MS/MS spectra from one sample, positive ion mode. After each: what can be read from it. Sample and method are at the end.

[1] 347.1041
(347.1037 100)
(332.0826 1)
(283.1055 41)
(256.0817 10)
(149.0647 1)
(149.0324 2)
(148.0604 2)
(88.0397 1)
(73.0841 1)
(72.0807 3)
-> C15H20N2NaO4S+; most likely C15H20N2O4S as [M+Na]+. No structure assigned. Likely class: Carboxylic acids and derivatives. Estimated probability 0.98. It comes off at 2.5 min.
Peak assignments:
m/z 72.0807 C4H10N+
m/z 148.0604 C5H10NO4+
m/z 149.0324 C5H6N2NaO2+
m/z 256.0817 C12H13N2NaO3+•
m/z 283.1055 C14H16N2NaO3+ (CH4OS lost)
m/z 347.1037 C15H20N2NaO4S+ precursor

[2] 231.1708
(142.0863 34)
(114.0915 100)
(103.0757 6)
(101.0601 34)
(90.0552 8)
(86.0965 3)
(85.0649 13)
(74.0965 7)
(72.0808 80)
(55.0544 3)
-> C11H23N2O3+; most likely C11H22N2O3 as [M+H]+. No structure assigned. Estimated probability 0.98. It comes off at 2.8 min.
Peak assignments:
m/z 72.0808 C4H10N+
m/z 74.0965 C4H12N+
m/z 85.0649 C5H9O+
m/z 90.0552 C3H8NO2+
m/z 101.0601 C5H9O2+
m/z 103.0757 C5H11O2+
m/z 114.0915 C6H12NO+
m/z 142.0863 C7H12NO2+ (C4H11NO lost)

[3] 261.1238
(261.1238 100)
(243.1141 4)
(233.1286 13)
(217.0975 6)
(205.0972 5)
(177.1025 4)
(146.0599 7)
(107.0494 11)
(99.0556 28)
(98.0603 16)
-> The ion is C14H17N2O3+. Estimated probability 0.99. It comes off at 2.6 min.
Peak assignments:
m/z 98.0603 C5H8NO+
m/z 99.0556 C4H7N2O+
m/z 107.0494 C7H7O+
m/z 146.0599 C9H8NO+
m/z 177.1025 C10H13N2O+ (C4H4O2 lost)
m/z 205.0972 C11H13N2O2+ (C3H4O lost)
m/z 217.0975 C12H13N2O2+ (C2H4O lost)
m/z 233.1286 C13H17N2O2+ (CO lost)
m/z 243.1141 C14H15N2O2+ (H2O lost)
m/z 261.1238 C14H17N2O3+ precursor

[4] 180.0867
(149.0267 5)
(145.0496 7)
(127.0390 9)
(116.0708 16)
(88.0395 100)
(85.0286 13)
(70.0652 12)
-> The ion is C6H14NO5+. Estimated probability 1.00. It comes off at 0.9 min.
Peak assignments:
m/z 70.0652 C4H8N+
m/z 85.0286 C4H5O2+ (C2H9NO3 lost)
m/z 88.0395 C3H6NO2+ (C3H8O3 lost)
m/z 116.0708 C5H10NO2+ (CH2O2 + H2O lost)
m/z 127.0390 C6H7O3+ (2 H2O + NH3 lost)
m/z 145.0496 C6H9O4+ (H2O + NH3 lost)

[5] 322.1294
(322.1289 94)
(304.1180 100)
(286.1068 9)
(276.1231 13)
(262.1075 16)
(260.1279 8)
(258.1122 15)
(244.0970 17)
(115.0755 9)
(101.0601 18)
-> C16H20NO6+; most likely C16H19NO6 as [M+H]+. No structure assigned. Estimated probability 0.81. It comes off at 3.0 min.
Peak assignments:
m/z 101.0601 C5H9O2+
m/z 115.0755 C6H11O2+
m/z 244.0970 C14H14NO3+ (C2H6O3 lost)
m/z 258.1122 C15H16NO3+ (CH2O2 + H2O lost)
m/z 260.1279 C15H18NO3+ (CH2O3 lost)
m/z 262.1075 C14H16NO4+ (C2H4O2 lost)
m/z 276.1231 C15H18NO4+ (CH2O2 lost)
m/z 286.1068 C16H16NO4+ (2 H2O lost)
m/z 304.1180 C16H18NO5+ (H2O lost)
m/z 322.1289 C16H20NO6+ precursor

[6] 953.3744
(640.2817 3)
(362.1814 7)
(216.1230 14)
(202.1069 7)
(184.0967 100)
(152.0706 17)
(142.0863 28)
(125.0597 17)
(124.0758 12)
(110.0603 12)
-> Unknown. It comes off at 2.8 min.

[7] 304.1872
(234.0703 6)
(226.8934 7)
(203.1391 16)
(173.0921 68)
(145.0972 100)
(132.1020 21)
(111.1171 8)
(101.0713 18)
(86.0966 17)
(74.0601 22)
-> C13H26N3O5+; most likely C13H25N3O5 as [M+H]+. No structure assigned. Estimated probability 0.95. It comes off at 2.6 min.
Ranked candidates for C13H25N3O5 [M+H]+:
Thr-Ala-Ile, CCC(C)C(NC(=O)C(C)NC(=O)C(N)C(C)O)C(=O)O 0.26
Thr-Ala-Leu, CC(C)CC(NC(=O)C(C)NC(=O)C(N)C(C)O)C(=O)O 0.09
none of these 0.65
Peak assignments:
m/z 74.0601 C3H8NO+
m/z 86.0966 C5H12N+
m/z 101.0713 C4H9N2O+
m/z 111.1171 C8H15+
m/z 132.1020 C6H14NO2+
m/z 145.0972 C6H13N2O2+
m/z 173.0921 C7H13N2O3+
m/z 203.1391 C9H19N2O3+

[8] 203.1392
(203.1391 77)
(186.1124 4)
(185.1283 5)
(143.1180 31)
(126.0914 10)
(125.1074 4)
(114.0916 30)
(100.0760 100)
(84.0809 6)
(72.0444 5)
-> The ion is C9H19N2O3+. Estimated probability 0.92. It comes off at 1.1 min.
Peak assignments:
m/z 72.0444 C3H6NO+
m/z 84.0809 C5H10N+
m/z 100.0760 C5H10NO+
m/z 114.0916 C6H12NO+ (C3H7NO2 lost)
m/z 126.0914 C7H12NO+ (C2H7NO2 lost)
m/z 143.1180 C7H15N2O+ (C2H4O2 lost)
m/z 185.1283 C9H17N2O2+ (H2O lost)
m/z 203.1391 C9H19N2O3+ precursor

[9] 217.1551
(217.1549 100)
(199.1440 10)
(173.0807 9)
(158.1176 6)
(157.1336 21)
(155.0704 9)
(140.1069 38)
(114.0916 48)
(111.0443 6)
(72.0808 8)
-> The ion is C10H21N2O3+. Likely class: Carboxylic acids and derivatives. Estimated probability 1.00. It comes off at 1.1 min.
Peak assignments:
m/z 72.0808 C4H10N+
m/z 111.0443 C6H7O2+
m/z 114.0916 C6H12NO+
m/z 140.1069 C8H14NO+ (C2H7NO2 lost)
m/z 157.1336 C8H17N2O+ (C2H4O2 lost)
m/z 158.1176 C8H16NO2+ (C2H5NO lost)
m/z 199.1440 C10H19N2O2+ (H2O lost)
m/z 217.1549 C10H21N2O3+ precursor

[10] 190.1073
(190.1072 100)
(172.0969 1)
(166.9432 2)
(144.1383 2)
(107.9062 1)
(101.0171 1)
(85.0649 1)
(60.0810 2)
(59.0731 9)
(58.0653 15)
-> The ion is C8H16NO4+. Likely class: Carboxylic acids and derivatives. Estimated probability 1.00. It comes off at 1.0 min.
Peak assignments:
m/z 58.0653 C3H8N+
m/z 60.0810 C3H10N+
m/z 85.0649 C5H9O+
m/z 190.1072 C8H16NO4+ precursor

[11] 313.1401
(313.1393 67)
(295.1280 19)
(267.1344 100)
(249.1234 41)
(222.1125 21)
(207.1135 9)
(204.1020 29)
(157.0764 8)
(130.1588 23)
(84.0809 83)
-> The ion is C14H21N2O6+. Estimated probability 0.96. It comes off at 2.9 min.
Peak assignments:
m/z 84.0809 C5H10N+
m/z 157.0764 C10H9N2+
m/z 204.1020 C12H14NO2+
m/z 207.1135 C11H15N2O2+
m/z 222.1125 C12H16NO3+ (C2H5NO3 lost)
m/z 249.1234 C13H17N2O3+ (CH2O2 + H2O lost)
m/z 267.1344 C13H19N2O4+ (CH2O2 lost)
m/z 295.1280 C14H19N2O5+ (H2O lost)
m/z 313.1393 C14H21N2O6+ precursor

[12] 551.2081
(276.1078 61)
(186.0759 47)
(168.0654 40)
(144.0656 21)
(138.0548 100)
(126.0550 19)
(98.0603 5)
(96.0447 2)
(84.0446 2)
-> The ion is C22H35N2O14+. Estimated probability 0.94. It comes off at 1.3 min.
Peak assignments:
m/z 98.0603 C5H8NO+
m/z 126.0550 C6H8NO2+
m/z 138.0548 C7H8NO2+
m/z 144.0656 C6H10NO3+
m/z 168.0654 C8H10NO3+
m/z 186.0759 C8H12NO4+
m/z 276.1078 C11H18NO7+

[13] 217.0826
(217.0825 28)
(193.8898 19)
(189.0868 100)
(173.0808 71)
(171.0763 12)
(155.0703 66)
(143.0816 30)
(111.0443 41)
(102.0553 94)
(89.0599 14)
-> C8H13N2O5+; most likely C8H12N2O5 as [M+H]+. No structure assigned. Estimated probability 0.84. It comes off at 0.9 min.
Peak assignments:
m/z 89.0599 C4H9O2+
m/z 102.0553 C4H8NO2+
m/z 111.0443 C6H7O2+
m/z 143.0816 C6H11N2O2+ (C2H2O3 lost)
m/z 171.0763 C7H11N2O3+ (CH2O2 lost)
m/z 189.0868 C7H13N2O4+ (CO lost)
m/z 217.0825 C8H13N2O5+ precursor

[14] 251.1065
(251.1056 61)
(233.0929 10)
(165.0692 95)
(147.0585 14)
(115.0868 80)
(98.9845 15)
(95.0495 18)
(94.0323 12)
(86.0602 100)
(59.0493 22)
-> Tentative composition C9H19N2O4S+. Estimated probability 0.81. It comes off at 2.6 min.
Peak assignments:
m/z 59.0493 C3H7O+
m/z 86.0602 C4H8NO+
m/z 94.0323 C2H8NOS+
m/z 95.0495 C6H7O+
m/z 115.0868 C5H11N2O+
m/z 147.0585 C5H11N2OS+
m/z 165.0692 C5H13N2O2S+ (C4H6O2 lost)
m/z 251.1056 C9H19N2O4S+ precursor

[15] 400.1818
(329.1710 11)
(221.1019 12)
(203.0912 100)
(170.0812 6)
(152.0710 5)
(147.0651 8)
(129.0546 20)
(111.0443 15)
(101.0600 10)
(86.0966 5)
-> C15H30NO11+; most likely C15H26O11 as [M+NH4]+. No structure assigned. Estimated probability 0.97. It comes off at 2.4 min.
Peak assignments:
m/z 101.0600 C5H9O2+
m/z 111.0443 C6H7O2+
m/z 129.0546 C6H9O3+
m/z 147.0651 C6H11O4+
m/z 152.0710 C8H10NO2+
m/z 170.0812 C8H12NO3+
m/z 203.0912 C9H15O5+
m/z 221.1019 C9H17O6+

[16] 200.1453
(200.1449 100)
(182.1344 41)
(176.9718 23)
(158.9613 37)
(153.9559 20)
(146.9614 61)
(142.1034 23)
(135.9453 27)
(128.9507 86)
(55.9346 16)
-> No annotation. It comes off at 1.4 min.

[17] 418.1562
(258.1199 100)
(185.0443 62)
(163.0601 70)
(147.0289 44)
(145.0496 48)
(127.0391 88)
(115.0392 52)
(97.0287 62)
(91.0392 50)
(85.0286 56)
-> The ion is C14H28NO13+. Estimated probability 0.99. It comes off at 1.1 min.
Peak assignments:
m/z 85.0286 C4H5O2+
m/z 91.0392 C3H7O3+
m/z 97.0287 C5H5O2+
m/z 115.0392 C5H7O3+
m/z 127.0391 C6H7O3+
m/z 145.0496 C6H9O4+
m/z 147.0289 C5H7O5+
m/z 163.0601 C6H11O5+
m/z 185.0443 C8H9O5+
m/z 258.1199 C8H20NO8+

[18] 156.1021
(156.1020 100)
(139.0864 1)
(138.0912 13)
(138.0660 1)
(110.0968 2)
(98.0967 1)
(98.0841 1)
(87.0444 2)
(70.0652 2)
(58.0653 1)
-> C8H14NO2+; most likely C8H13NO2 as [M+H]+. No structure assigned. Estimated probability 1.00. It comes off at 1.1 min.
Ranked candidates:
swainsonine, OC1CN2CCCC(O)C2C1O as [M+H-H2O]+ 0.16
Scopoline, CN1C2CC3CC1C(O3)C2O as [M+H]+ 0.14
Retronecine, OCC1=CCN2CCC(O)C12 as [M+H]+ 0.06
none of these 0.64
Peak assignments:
m/z 58.0653 C3H8N+ (C5H6O2 lost)
m/z 70.0652 C4H8N+ (C4H6O2 lost)
m/z 87.0444 C4H7O2+ (C4H7N lost)
m/z 98.0967 C6H12N+ (C2H2O2 lost)
m/z 110.0968 C7H12N+ (CH2O2 lost)
m/z 138.0912 C8H12NO+ (H2O lost)
m/z 156.1020 C8H14NO2+ precursor

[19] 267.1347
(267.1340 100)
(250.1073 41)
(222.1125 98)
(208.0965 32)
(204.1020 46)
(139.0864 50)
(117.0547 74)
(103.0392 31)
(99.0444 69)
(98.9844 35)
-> The ion is C13H19N2O4+. Estimated probability 0.93. It comes off at 2.8 min.
Peak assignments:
m/z 99.0444 C5H7O2+
m/z 103.0392 C4H7O3+
m/z 117.0547 C5H9O3+
m/z 139.0864 C7H11N2O+
m/z 204.1020 C12H14NO2+ (CH5NO2 lost)
m/z 208.0965 C11H14NO3+ (C2H5NO lost)
m/z 222.1125 C12H16NO3+ (CH3NO lost)
m/z 250.1073 C13H16NO4+ (NH3 lost)
m/z 267.1340 C13H19N2O4+ precursor

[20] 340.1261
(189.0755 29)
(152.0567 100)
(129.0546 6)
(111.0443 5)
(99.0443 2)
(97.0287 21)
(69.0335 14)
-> C13H18N5O6+; most likely C13H17N5O6 as [M+H]+. No structure assigned. Estimated probability 0.99. It comes off at 3.0 min.
Peak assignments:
m/z 69.0335 C4H5O+
m/z 97.0287 C5H5O2+
m/z 111.0443 C6H7O2+
m/z 129.0546 C6H9O3+
m/z 152.0567 C5H6N5O+
m/z 189.0755 C8H13O5+

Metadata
Species named by the depositors: Cyanobacteria
MS platform: Q Exactive
Preparation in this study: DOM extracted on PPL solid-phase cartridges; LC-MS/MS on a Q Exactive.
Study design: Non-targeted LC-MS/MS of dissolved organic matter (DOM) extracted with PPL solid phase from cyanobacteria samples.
Material: dissolved organic matter PPL extract
Extract: PPL solid phase extraction
Study: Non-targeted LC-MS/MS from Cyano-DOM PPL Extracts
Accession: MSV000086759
